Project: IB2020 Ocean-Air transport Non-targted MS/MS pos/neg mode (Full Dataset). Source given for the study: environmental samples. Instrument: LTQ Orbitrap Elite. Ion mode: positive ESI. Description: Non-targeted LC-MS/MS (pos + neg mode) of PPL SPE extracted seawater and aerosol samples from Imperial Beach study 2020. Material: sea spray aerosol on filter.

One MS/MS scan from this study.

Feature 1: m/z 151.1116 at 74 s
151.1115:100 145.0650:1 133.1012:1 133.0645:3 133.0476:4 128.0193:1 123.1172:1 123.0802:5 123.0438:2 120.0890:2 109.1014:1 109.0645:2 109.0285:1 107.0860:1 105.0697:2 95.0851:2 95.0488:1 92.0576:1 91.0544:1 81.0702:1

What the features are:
1 (151.1116): The ion is C10H15O+.
Peak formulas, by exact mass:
- m/z 81.0702 C6H9+ loss of C4H6O
- m/z 91.0544 C7H7+ loss of C3H8O
- m/z 95.0488 C6H7O+ loss of C4H8
- m/z 95.0851 C7H11+ loss of C3H4O
- m/z 105.0697 C8H9+ loss of C2H6O
- m/z 107.0860 C8H11+ loss of C2H4O
- m/z 109.0645 C7H9O+ loss of C3H6
- m/z 109.1014 C8H13+ loss of C2H2O
- m/z 123.0802 C8H11O+ loss of C2H4
- m/z 123.1172 C9H15+ loss of CO
- m/z 133.1012 C10H13+ loss of H2O
- m/z 151.1115 C10H15O+ (precursor)
